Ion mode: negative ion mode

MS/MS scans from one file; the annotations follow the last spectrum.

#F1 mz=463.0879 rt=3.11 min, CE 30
151.0002 ... 9 | 178.9950 ... 6 | 255.0283 ... 11 | 271.0219 ... 19 | 300.0255 ... 100 = C15H8O7-• | 301.0331 ... 58 = C15H9O7- (C6H10O5 lost) | 463.0860 ... 88 = C21H19O12- precursor
#F2 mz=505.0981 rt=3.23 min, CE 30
96.8599 ... 21 | 151.0006 ... 6 | 255.0260 ... 10 | 271.0227 ... 18 | 300.0255 ... 100 = C15H8O7-• | 301.0336 ... 43 = C15H9O7- | 505.0963 ... 49 = C23H21O13- precursor
#F3 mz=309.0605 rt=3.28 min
189.0525 ... 1 | 193.0483 ... 23 = C10H9O4- (C4H4O4 lost) | 194.0508 ... 2 | 309.0608 ... 100 = C14H13O8- precursor
#F4 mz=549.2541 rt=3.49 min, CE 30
71.0117 ... 21 | 101.0215 ... 38 | 113.0211 ... 23 | 161.0421 ... 18 | 371.2065 ... 100 | 503.2468 ... 81 = C24H39O11- (CH2O2 lost)
#F5 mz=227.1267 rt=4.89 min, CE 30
96.8593 ... 3 | 165.1253 ... 21 | 183.1360 ... 100 = C11H19O2- (CO2 lost) | 227.1262 ... 13 = C12H19O4- precursor
#F6 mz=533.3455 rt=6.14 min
487.3412 ... 100 = C30H47O5- (CH2O2 lost) | 488.3437 ... 26 | 489.3487 ... 5 | 533.3455 ... 59 = C31H49O7- precursor

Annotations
F1 (463.0879): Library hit: Hyperoside; C21H20O12; [M-H]-; O=c1c(OC2OC(CO)C(O)C(O)C2O)c(-c2ccc(O)c(O)c2)oc2cc(O)cc(O)c12. Alternative with the same formula: Isoquercitroside (O=c1c(OC2OC(C(O)CO)C(O)C2O)c(-c2ccc(O)c(O)c2)oc2cc(O)cc(O)c12). Class: Phenylpropanoids and polyketides / Flavonoids.
F2 (505.0981): [M-H]- of Quercetin-3-O-glucosyl-6''-acetate (C23H22O13); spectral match. CC(=O)OCC1OC(Oc2c(-c3ccc(O)c(O)c3)oc3cc(O)cc(O)c3c2=O)C(O)C(O)C1O Regioisomers cannot be ruled out by MS2.
F3 (309.0605): Ion formula C14H13O8-; adduct and structure open. Class: Cinnamic acids and derivatives. Estimated probability 0.97.
F4 (549.2541): Neutral formula C24H40O11 ([M+HCOO]-); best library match 2-Cyclohexen-1-one, 3,5,5-trimethyl-4-[3-[(6-O-beta-D-xylopyranosyl-beta-D-glucopyranosyl)oxy]butyl]-, SMILES C1(O)C(O)COC(OCC2OC(OC(C)CCC3=C(C)CC(=O)CC3(C)C)C(O)C(O)C2O)C1O. A positional isomer or stereoisomer could give the same spectrum.
F5 (227.1267): C12H19O4-; most likely C12H20O4 as [M-H]-. No structure assigned. Class: Fatty Acyls. Estimated probability 0.98.
F6 (533.3455): Ion formula C31H49O7-; adduct and structure open. Class: Prenol lipids.
